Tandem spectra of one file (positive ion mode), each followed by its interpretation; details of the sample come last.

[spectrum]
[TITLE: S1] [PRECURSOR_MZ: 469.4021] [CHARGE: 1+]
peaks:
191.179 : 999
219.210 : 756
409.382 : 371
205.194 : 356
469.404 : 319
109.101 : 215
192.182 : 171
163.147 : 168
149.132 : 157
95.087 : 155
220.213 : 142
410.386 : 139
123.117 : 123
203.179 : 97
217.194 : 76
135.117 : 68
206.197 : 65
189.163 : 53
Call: The ion is C32H53O2+. Class: Prenol lipids. Eluted at 18.4 min.
Peak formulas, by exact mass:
- 469.404 C32H53O2+ precursor
- 409.382 C30H49+ (C2H4O2 lost)
- 219.210 C16H27+
- 217.194 C16H25+
- 205.194 C15H25+
- 203.179 C15H23+
- 191.179 C14H23+
- 189.163 C14H21+
- 163.147 C12H19+
- 149.132 C11H17+
- 135.117 C10H15+
- 123.117 C9H15+
- 109.101 C8H13+
- 95.087 C7H11+

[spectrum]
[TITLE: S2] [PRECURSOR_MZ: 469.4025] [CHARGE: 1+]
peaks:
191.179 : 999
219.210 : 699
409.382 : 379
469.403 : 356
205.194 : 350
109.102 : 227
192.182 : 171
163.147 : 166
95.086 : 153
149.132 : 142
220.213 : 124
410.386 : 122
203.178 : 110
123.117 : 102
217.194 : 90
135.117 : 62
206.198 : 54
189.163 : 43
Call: The ion is C32H53O2+. Class: Prenol lipids. Eluted at 18.5 min.
Peak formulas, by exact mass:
- 469.403 C32H53O2+ precursor
- 409.382 C30H49+ (C2H4O2 lost)
- 219.210 C16H27+
- 217.194 C16H25+
- 205.194 C15H25+
- 203.178 C15H23+
- 191.179 C14H23+
- 189.163 C14H21+
- 163.147 C12H19+
- 149.132 C11H17+
- 135.117 C10H15+
- 123.117 C9H15+
- 109.102 C8H13+
- 95.086 C7H11+

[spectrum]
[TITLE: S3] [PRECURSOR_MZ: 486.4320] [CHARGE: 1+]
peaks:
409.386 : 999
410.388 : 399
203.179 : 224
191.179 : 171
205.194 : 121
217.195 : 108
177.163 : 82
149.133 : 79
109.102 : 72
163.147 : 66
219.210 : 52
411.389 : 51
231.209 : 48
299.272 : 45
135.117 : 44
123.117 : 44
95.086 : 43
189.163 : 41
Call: Likely formula C32H52O2 ([M+NH4]+, ion C32H56NO2+). Class: Prenol lipids. Eluted at 18.5 min.
Ranked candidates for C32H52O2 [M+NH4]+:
- lupeol acetate, C=C(C)C1CCC2(C)CCC3(C)C(CCC4C5(C)CCC(OC(C)=O)C(C)(C)C5CCC43C)C12, p=0.19
- taraxasterol acetate, C=C1CCC2(C)CCC3(C)C(CCC4C5(C)CCC(OC(C)=O)C(C)(C)C5CCC43C)C2C1C, p=0.12
- Germanicol acetate, CC(=O)OC1CCC2(C)C(CCC3(C)C2CCC2C4=CC(C)(C)CCC4(C)CCC23C)C1(C)C, p=0.09
- something else, p=0.60
Peak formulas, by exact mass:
- 409.386 C30H49+ (C2H7NO2 lost)
- 299.272 C22H35+
- 231.209 C17H27+
- 219.210 C16H27+
- 217.195 C16H25+
- 205.194 C15H25+
- 203.179 C15H23+
- 191.179 C14H23+
- 189.163 C14H21+
- 177.163 C13H21+
- 163.147 C12H19+
- 149.133 C11H17+
- 135.117 C10H15+
- 123.117 C9H15+
- 109.102 C8H13+
- 95.086 C7H11+

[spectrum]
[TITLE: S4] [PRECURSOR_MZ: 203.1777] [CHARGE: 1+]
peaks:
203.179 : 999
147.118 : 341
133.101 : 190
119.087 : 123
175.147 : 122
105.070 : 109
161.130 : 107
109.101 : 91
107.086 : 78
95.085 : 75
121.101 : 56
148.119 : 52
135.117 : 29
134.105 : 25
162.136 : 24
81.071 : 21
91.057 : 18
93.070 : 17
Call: The ion is C15H23+. Eluted at 18.5 min.
Peak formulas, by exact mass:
- 203.179 C15H23+ precursor
- 175.147 C13H19+ (C2H4 lost)
- 161.130 C12H17+ (C3H6 lost)
- 147.118 C11H15+ (C4H8 lost)
- 135.117 C10H15+ (C5H8 lost)
- 133.101 C10H13+ (C5H10 lost)
- 121.101 C9H13+ (C6H10 lost)
- 119.087 C9H11+ (C6H12 lost)
- 109.101 C8H13+ (C7H10 lost)
- 107.086 C8H11+ (C7H12 lost)
- 105.070 C8H9+ (C7H14 lost)
- 95.085 C7H11+
- 93.070 C7H9+
- 81.071 C6H9+

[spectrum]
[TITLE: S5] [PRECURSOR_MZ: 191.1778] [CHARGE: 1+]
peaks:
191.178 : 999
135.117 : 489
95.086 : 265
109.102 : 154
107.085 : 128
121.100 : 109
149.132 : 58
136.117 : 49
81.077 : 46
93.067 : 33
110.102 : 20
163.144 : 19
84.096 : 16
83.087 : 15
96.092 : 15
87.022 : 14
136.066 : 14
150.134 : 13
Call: The ion is C14H23+. Eluted at 18.5 min.
Peak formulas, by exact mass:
- 191.178 C14H23+ precursor
- 149.132 C11H17+ (C3H6 lost)
- 135.117 C10H15+ (C4H8 lost)
- 121.100 C9H13+ (C5H10 lost)
- 109.102 C8H13+ (C6H10 lost)
- 107.085 C8H11+ (C6H12 lost)
- 95.086 C7H11+ (C7H12 lost)

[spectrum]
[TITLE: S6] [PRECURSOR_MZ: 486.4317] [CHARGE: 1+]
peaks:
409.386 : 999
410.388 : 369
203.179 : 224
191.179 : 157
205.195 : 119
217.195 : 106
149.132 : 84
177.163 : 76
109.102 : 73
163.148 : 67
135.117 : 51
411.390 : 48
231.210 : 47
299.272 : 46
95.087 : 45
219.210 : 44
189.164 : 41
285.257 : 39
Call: Likely formula C32H52O2 ([M+NH4]+, ion C32H56NO2+). Class: Prenol lipids. Eluted at 18.5 min.
Ranked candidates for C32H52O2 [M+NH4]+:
- lupeol acetate, C=C(C)C1CCC2(C)CCC3(C)C(CCC4C5(C)CCC(OC(C)=O)C(C)(C)C5CCC43C)C12, p=0.18
- taraxasterol acetate, C=C1CCC2(C)CCC3(C)C(CCC4C5(C)CCC(OC(C)=O)C(C)(C)C5CCC43C)C2C1C, p=0.12
- Germanicol acetate, CC(=O)OC1CCC2(C)C(CCC3(C)C2CCC2C4=CC(C)(C)CCC4(C)CCC23C)C1(C)C, p=0.09
- something else, p=0.61
Peak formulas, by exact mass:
- 409.386 C30H49+ (C2H7NO2 lost)
- 299.272 C22H35+
- 231.210 C17H27+
- 219.210 C16H27+
- 217.195 C16H25+
- 205.195 C15H25+
- 203.179 C15H23+
- 191.179 C14H23+
- 189.164 C14H21+
- 177.163 C13H21+
- 163.148 C12H19+
- 149.132 C11H17+
- 135.117 C10H15+
- 109.102 C8H13+
- 95.087 C7H11+

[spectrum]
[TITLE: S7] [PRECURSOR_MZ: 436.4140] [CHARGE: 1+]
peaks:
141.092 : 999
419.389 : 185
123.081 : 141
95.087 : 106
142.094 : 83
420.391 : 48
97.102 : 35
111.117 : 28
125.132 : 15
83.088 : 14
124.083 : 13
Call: The ion is C28H54NO2+. Eluted at 18.6 min.
Peak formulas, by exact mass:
- 419.389 C28H51O2+ (NH3 lost)
- 141.092 C8H13O2+
- 123.081 C8H11O+
- 95.087 C7H11+

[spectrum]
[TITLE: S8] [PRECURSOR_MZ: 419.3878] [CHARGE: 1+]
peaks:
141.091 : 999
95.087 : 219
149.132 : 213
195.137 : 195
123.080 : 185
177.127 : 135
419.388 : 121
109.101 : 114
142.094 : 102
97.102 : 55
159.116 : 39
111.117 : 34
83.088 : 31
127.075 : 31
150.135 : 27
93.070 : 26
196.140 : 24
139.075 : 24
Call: The ion is C28H51O2+. This ion alone may not settle the call. Eluted at 18.6 min.
Peak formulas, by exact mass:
- 419.388 C28H51O2+ precursor
- 195.137 C12H19O2+
- 177.127 C12H17O+
- 149.132 C11H17+
- 141.091 C8H13O2+
- 123.080 C8H11O+
- 109.101 C8H13+
- 97.102 C7H13+
- 95.087 C7H11+

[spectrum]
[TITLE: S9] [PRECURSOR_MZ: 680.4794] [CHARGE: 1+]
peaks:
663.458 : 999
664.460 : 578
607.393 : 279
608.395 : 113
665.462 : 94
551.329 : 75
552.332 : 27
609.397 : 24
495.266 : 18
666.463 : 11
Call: The ion is C42H67NO4P+. This ion alone may not settle the call. Eluted at 18.6 min.
Peak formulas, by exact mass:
- 663.458 C42H64O4P+ (NH3 lost)
- 607.393 C38H56O4P+ (C4H11N lost)
- 551.329 C34H48O4P+

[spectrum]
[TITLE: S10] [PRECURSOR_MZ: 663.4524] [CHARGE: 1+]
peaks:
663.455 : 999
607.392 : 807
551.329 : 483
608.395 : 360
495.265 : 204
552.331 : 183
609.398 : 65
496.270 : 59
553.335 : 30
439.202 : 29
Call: Tris(2,4-di-tert-butylphenyl)phosphate, C42H63O4P, [M+H]+, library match (level 2). SMILES CC(C)(C)c1ccc(OP(=O)(Oc2ccc(C(C)(C)C)cc2C(C)(C)C)Oc2ccc(C(C)(C)C)cc2C(C)(C)C)c(C(C)(C)C)c1. Belongs to Organic phosphoric acids and derivatives. May be an in-source fragment of S9. Eluted at 18.7 min.
Peak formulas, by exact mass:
- 663.455 C42H64O4P+ precursor
- 607.392 C38H56O4P+ (C4H8 lost)
- 551.329 C34H48O4P+
- 495.265 C30H40O4P+
- 439.202 C26H32O4P+

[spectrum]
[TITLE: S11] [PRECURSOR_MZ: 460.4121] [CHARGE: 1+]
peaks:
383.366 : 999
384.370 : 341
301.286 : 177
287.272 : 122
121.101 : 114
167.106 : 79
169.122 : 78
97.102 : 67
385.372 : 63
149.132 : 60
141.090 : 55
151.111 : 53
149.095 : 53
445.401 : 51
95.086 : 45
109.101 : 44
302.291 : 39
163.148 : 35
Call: Likely formula C30H50O2 ([M+NH4]+, ion C30H54NO2+). Class: Steroids and steroid derivatives. Eluted at 18.7 min.
Ranked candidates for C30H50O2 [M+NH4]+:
- Campesteryl acetate, CC(=O)OC1CCC2(C)C(=CCC3C2CCC2(C)C(C(C)CCC(C)C(C)C)CCC32)C1, p=0.19
- something else, p=0.81
Peak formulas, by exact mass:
- 383.366 C28H47+ (C2H7NO2 lost)
- 301.286 C22H37+
- 287.272 C21H35+
- 169.122 C10H17O2+
- 167.106 C10H15O2+
- 151.111 C10H15O+
- 149.132 C11H17+
- 149.095 C10H13O+
- 141.090 C8H13O2+
- 121.101 C9H13+
- 109.101 C8H13+
- 97.102 C7H13+
- 95.086 C7H11+

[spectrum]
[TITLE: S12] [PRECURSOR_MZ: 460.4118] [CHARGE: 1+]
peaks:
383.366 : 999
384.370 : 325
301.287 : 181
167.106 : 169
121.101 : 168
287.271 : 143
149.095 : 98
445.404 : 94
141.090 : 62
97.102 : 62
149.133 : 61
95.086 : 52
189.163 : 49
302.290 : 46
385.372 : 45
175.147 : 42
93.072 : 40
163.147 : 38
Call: Likely formula C30H50O2 ([M+NH4]+, ion C30H54NO2+). Class: Steroids and steroid derivatives. Eluted at 18.7 min.
Ranked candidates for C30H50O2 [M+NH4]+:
- Campesteryl acetate, CC(=O)OC1CCC2(C)C(=CCC3C2CCC2(C)C(C(C)CCC(C)C(C)C)CCC32)C1, p=0.19
- something else, p=0.81
Peak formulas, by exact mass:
- 383.366 C28H47+ (C2H7NO2 lost)
- 301.287 C22H37+
- 287.271 C21H35+
- 189.163 C14H21+
- 175.147 C13H19+
- 167.106 C10H15O2+
- 149.133 C11H17+
- 149.095 C10H13O+
- 141.090 C8H13O2+
- 121.101 C9H13+
- 97.102 C7H13+
- 95.086 C7H11+

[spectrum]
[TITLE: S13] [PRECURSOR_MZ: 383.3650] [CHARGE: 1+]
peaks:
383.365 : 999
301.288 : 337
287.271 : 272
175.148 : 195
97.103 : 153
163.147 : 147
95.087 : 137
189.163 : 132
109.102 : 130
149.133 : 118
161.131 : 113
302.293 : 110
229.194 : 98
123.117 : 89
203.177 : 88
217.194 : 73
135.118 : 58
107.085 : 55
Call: The ion is C28H47+. Class: Steroids and steroid derivatives. Eluted at 18.7 min.
Peak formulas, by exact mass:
- 383.365 C28H47+ precursor
- 301.288 C22H37+ (C6H10 lost)
- 287.271 C21H35+ (C7H12 lost)
- 229.194 C17H25+
- 217.194 C16H25+
- 203.177 C15H23+
- 189.163 C14H21+
- 175.148 C13H19+
- 163.147 C12H19+
- 161.131 C12H17+
- 149.133 C11H17+
- 135.118 C10H15+
- 123.117 C9H15+
- 109.102 C8H13+
- 107.085 C8H11+
- 97.103 C7H13+
- 95.087 C7H11+

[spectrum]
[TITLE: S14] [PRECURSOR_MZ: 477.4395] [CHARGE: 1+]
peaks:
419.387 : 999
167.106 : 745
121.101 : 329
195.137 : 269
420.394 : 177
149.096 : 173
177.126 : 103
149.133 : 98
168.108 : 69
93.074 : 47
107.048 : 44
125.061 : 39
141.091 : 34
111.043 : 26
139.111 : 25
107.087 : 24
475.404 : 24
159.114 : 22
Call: The ion is C30H57N2O2+. This ion alone may not settle the call. Eluted at 18.8 min.
Peak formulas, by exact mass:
- 419.387 C28H51O2+ (C2H6N2 lost)
- 195.137 C12H19O2+
- 177.126 C12H17O+
- 167.106 C10H15O2+
- 149.133 C11H17+
- 149.096 C10H13O+
- 121.101 C9H13+
- 107.048 C7H7O+

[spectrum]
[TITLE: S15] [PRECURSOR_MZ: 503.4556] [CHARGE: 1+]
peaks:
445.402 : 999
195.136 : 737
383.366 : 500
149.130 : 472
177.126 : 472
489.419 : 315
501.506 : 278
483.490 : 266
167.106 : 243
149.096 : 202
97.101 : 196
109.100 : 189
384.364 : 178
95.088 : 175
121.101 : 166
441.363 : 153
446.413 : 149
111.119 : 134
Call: The ion is C32H59N2O2+. This ion alone may not settle the call. Eluted at 18.8 min.
Peak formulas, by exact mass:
- 445.402 C30H53O2+ (C2H6N2 lost)
- 384.364 C27H46N+
- 195.136 C12H19O2+
- 177.126 C12H17O+
- 167.106 C10H15O2+
- 149.130 C11H17+
- 149.096 C10H13O+
- 121.101 C9H13+
- 109.100 C8H13+
- 97.101 C7H13+

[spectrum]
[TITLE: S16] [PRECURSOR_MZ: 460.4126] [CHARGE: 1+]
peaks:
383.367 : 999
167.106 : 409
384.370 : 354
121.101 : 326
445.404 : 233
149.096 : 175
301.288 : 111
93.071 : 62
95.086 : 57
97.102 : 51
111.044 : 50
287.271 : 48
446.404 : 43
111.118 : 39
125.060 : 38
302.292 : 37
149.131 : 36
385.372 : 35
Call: Likely formula C30H50O2 ([M+NH4]+, ion C30H54NO2+). Class: Steroids and steroid derivatives. Eluted at 18.8 min.
Ranked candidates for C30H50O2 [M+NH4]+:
- Campesteryl acetate, CC(=O)OC1CCC2(C)C(=CCC3C2CCC2(C)C(C(C)CCC(C)C(C)C)CCC32)C1, p=0.19
- something else, p=0.81
Peak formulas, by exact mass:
- 446.404 C29H52NO2+ (CH2 lost)
- 383.367 C28H47+ (C2H7NO2 lost)
- 301.288 C22H37+
- 287.271 C21H35+
- 167.106 C10H15O2+
- 149.096 C10H13O+
- 121.101 C9H13+
- 111.044 C6H7O2+
- 97.102 C7H13+
- 95.086 C7H11+
- 93.071 C7H9+

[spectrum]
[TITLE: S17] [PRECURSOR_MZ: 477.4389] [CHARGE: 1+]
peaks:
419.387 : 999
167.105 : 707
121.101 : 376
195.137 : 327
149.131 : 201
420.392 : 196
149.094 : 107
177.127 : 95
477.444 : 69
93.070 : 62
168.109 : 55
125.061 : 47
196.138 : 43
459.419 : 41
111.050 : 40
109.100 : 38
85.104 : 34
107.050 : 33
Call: The ion is C30H57N2O2+. This ion alone may not settle the call. Eluted at 18.8 min.
Peak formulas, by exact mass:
- 477.444 C30H57N2O2+ precursor
- 419.387 C28H51O2+ (C2H6N2 lost)
- 195.137 C12H19O2+
- 177.127 C12H17O+
- 167.105 C10H15O2+
- 149.131 C11H17+
- 149.094 C10H13O+
- 125.061 C7H9O2+
- 121.101 C9H13+
- 93.070 C7H9+

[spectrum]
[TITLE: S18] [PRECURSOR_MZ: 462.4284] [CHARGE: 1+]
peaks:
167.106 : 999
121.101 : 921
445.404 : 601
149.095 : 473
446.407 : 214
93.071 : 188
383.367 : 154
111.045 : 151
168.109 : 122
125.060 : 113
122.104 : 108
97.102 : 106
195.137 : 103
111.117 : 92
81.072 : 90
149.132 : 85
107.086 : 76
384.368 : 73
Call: Level 4: C30H56NO2+. Eluted at 18.9 min.
Peak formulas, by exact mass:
- 445.404 C30H53O2+ (NH3 lost)
- 383.367 C28H47+ (C2H9NO2 lost)
- 195.137 C12H19O2+
- 167.106 C10H15O2+
- 149.132 C11H17+
- 149.095 C10H13O+
- 125.060 C7H9O2+
- 121.101 C9H13+
- 111.117 C8H15+
- 111.045 C6H7O2+
- 107.086 C8H11+
- 97.102 C7H13+
- 93.071 C7H9+

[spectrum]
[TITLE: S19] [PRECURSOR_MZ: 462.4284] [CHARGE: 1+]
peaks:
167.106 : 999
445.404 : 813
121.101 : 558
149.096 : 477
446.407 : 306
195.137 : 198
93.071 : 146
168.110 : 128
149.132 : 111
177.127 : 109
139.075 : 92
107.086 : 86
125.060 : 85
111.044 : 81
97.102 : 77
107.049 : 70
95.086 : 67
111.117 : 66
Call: The ion is best explained as C30H56NO2+. Eluted at 18.9 min.
Peak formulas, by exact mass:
- 445.404 C30H53O2+ (NH3 lost)
- 195.137 C12H19O2+
- 177.127 C12H17O+
- 167.106 C10H15O2+
- 149.132 C11H17+
- 149.096 C10H13O+
- 139.075 C8H11O2+
- 125.060 C7H9O2+
- 121.101 C9H13+
- 111.117 C8H15+
- 111.044 C6H7O2+
- 107.086 C8H11+
- 107.049 C7H7O+
- 97.102 C7H13+
- 95.086 C7H11+
- 93.071 C7H9+

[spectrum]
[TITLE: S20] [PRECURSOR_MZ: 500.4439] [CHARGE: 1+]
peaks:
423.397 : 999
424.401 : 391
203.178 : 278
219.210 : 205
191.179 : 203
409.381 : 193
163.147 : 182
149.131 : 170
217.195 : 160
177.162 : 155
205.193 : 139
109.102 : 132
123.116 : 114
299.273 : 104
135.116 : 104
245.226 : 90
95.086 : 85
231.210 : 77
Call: Likely formula C33H54O2 ([M+NH4]+, ion C33H58NO2+). Eluted at 19.0 min.
Peak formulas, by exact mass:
- 423.397 C31H51+ (C2H7NO2 lost)
- 409.381 C30H49+ (C3H9NO2 lost)
- 299.273 C22H35+
- 245.226 C18H29+
- 231.210 C17H27+
- 219.210 C16H27+
- 217.195 C16H25+
- 205.193 C15H25+
- 203.178 C15H23+
- 191.179 C14H23+
- 177.162 C13H21+
- 163.147 C12H19+
- 149.131 C11H17+
- 135.116 C10H15+
- 123.116 C9H15+
- 109.102 C8H13+
- 95.086 C7H11+

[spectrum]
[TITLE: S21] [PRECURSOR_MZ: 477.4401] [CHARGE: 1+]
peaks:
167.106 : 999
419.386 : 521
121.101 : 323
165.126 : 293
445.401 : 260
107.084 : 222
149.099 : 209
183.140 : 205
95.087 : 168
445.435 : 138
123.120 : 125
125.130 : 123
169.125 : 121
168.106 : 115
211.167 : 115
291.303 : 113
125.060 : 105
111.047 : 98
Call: Best ion formula, uncertain: C30H57N2O2+. This ion alone may not settle the call. Eluted at 19.0 min.
Peak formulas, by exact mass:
- 419.386 C28H51O2+ (C2H6N2 lost)
- 291.303 C21H39+
- 211.167 C13H23O2+
- 183.140 C11H19O2+
- 167.106 C10H15O2+
- 165.126 C11H17O+
- 125.060 C7H9O2+
- 121.101 C9H13+
- 107.084 C8H11+
- 95.087 C7H11+

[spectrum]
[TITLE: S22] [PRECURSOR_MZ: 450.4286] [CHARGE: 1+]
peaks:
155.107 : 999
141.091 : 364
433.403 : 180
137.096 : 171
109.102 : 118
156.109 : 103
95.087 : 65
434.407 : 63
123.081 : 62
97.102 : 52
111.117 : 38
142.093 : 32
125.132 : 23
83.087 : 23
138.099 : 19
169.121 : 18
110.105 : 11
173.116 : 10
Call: Level 4: C29H56NO2+. Eluted at 19.1 min.
Peak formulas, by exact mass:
- 433.403 C29H53O2+ (NH3 lost)
- 155.107 C9H15O2+
- 141.091 C8H13O2+
- 137.096 C9H13O+
- 123.081 C8H11O+
- 109.102 C8H13+
- 97.102 C7H13+
- 95.087 C7H11+

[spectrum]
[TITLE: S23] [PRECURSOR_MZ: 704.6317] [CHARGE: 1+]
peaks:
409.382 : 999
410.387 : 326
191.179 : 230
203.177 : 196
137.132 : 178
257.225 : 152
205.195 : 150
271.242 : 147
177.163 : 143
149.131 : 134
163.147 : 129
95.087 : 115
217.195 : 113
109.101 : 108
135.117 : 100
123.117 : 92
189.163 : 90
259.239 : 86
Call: Likely formula C48H78O2 ([M+NH4]+, ion C48H82NO2+). Class: Prenol lipids. Eluted at 19.1 min.
Ranked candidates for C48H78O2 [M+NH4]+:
- C=C(C)C1CCC2(C)CCC3(C)C(CCC4C5(C)CCC(OC(=O)CCCCCCCC=CCC=CCC=CCC)C(C)(C)C5CCC43C)C12, p=0.05
- CCCCCC=CCC=CCC=CCCCCC(=O)OC1CCC2(C)C3=C(CCC2C1(C)C)C1(C)CCC(C(C)CCC=C(C)C)C1(C)CC3, p=0.04
- CCC=CCC=CCC=CCCCCCCCC(=O)OC1CCC2(C)C(CCC3(C)C2CC=C2C4C(C)C(C)CCC4(C)CCC23C)C1(C)C, p=0.04
- something else, p=0.87
Peak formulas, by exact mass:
- 409.382 C30H49+
- 271.242 C20H31+
- 259.239 C19H31+
- 257.225 C19H29+
- 217.195 C16H25+
- 205.195 C15H25+
- 203.177 C15H23+
- 191.179 C14H23+
- 189.163 C14H21+
- 177.163 C13H21+
- 163.147 C12H19+
- 149.131 C11H17+
- 137.132 C10H17+
- 135.117 C10H15+
- 123.117 C9H15+
- 109.101 C8H13+
- 95.087 C7H11+

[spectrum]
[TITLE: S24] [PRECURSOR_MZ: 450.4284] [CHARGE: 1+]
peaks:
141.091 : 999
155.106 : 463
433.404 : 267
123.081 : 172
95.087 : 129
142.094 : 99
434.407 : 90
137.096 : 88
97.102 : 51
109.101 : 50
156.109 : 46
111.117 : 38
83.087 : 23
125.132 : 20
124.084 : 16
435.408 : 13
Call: Level 4: C29H56NO2+. Eluted at 19.1 min.
Peak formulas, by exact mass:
- 433.404 C29H53O2+ (NH3 lost)
- 155.106 C9H15O2+
- 141.091 C8H13O2+
- 137.096 C9H13O+
- 123.081 C8H11O+
- 109.101 C8H13+
- 97.102 C7H13+
- 95.087 C7H11+

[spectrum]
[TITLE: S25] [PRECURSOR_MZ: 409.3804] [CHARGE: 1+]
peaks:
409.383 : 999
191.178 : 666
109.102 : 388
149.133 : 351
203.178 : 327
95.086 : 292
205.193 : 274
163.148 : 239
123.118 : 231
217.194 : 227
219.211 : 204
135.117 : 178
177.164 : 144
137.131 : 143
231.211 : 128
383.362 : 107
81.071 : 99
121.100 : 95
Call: The ion is C30H49+. Eluted at 19.1 min.
Peak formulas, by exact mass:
- 409.383 C30H49+ precursor
- 231.211 C17H27+
- 219.211 C16H27+
- 217.194 C16H25+
- 205.193 C15H25+
- 203.178 C15H23+
- 191.178 C14H23+
- 177.164 C13H21+
- 163.148 C12H19+
- 149.133 C11H17+
- 137.131 C10H17+
- 135.117 C10H15+
- 123.118 C9H15+
- 121.100 C9H13+
- 109.102 C8H13+
- 95.086 C7H11+
- 81.071 C6H9+

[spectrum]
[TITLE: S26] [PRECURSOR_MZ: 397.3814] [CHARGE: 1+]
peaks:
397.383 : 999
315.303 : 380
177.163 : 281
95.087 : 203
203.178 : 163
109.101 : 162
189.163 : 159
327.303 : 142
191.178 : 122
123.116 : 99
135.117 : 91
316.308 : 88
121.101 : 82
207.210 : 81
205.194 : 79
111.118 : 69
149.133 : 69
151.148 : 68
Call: The ion is C29H49+. Eluted at 19.1 min.
Peak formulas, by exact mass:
- 397.383 C29H49+ precursor
- 327.303 C24H39+ (C5H10 lost)
- 315.303 C23H39+ (C6H10 lost)
- 207.210 C15H27+
- 205.194 C15H25+
- 203.178 C15H23+
- 191.178 C14H23+
- 189.163 C14H21+
- 177.163 C13H21+
- 151.148 C11H19+
- 149.133 C11H17+
- 135.117 C10H15+
- 123.116 C9H15+
- 121.101 C9H13+
- 111.118 C8H15+
- 109.101 C8H13+
- 95.087 C7H11+

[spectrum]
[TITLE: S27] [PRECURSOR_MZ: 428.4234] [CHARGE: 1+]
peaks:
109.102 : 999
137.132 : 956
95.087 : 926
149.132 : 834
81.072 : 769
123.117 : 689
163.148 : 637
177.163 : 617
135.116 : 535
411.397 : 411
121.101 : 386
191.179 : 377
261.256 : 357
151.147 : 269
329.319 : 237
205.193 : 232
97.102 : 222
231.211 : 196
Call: The ion is C30H54N+. Eluted at 19.2 min.
Peak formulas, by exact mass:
- 411.397 C30H51+ (NH3 lost)
- 329.319 C24H41+ (C6H13N lost)
- 261.256 C19H33+
- 231.211 C17H27+
- 205.193 C15H25+
- 191.179 C14H23+
- 177.163 C13H21+
- 163.148 C12H19+
- 151.147 C11H19+
- 149.132 C11H17+
- 137.132 C10H17+
- 135.116 C10H15+
- 123.117 C9H15+
- 121.101 C9H13+
- 109.102 C8H13+
- 97.102 C7H13+
- 95.087 C7H11+

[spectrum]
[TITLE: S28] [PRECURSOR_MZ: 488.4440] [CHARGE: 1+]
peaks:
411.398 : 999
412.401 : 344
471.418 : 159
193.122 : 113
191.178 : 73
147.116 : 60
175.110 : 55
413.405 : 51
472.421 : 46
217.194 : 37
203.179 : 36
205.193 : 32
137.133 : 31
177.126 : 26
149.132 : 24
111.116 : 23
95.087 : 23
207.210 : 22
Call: The ion is C32H58NO2+. Eluted at 19.2 min.
Peak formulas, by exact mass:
- 471.418 C32H55O2+ (NH3 lost)
- 411.398 C30H51+ (C2H7NO2 lost)
- 193.122 C12H17O2+
- 191.178 C14H23+
- 175.110 C12H15O+
- 147.116 C11H15+

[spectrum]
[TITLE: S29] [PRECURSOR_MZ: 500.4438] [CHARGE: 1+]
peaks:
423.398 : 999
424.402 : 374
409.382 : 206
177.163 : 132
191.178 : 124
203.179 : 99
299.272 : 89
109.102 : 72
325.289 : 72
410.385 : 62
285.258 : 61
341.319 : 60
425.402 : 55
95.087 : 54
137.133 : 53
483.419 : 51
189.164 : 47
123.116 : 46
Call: Likely formula C33H54O2 ([M+NH4]+, ion C33H58NO2+). Eluted at 19.2 min.
Peak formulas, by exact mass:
- 483.419 C33H55O2+ (NH3 lost)
- 423.398 C31H51+ (C2H7NO2 lost)
- 409.382 C30H49+ (C3H9NO2 lost)
- 341.319 C25H41+
- 325.289 C24H37+
- 299.272 C22H35+
- 285.258 C21H33+
- 203.179 C15H23+
- 191.178 C14H23+
- 189.164 C14H21+
- 177.163 C13H21+
- 137.133 C10H17+
- 123.116 C9H15+
- 109.102 C8H13+
- 95.087 C7H11+

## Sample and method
Sample origin: Euphorbia milii
MS platform: Maxis II q-TOF
Preparation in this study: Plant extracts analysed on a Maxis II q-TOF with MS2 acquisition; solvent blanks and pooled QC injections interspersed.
Material: stem
Title: Various plant parts
MassIVE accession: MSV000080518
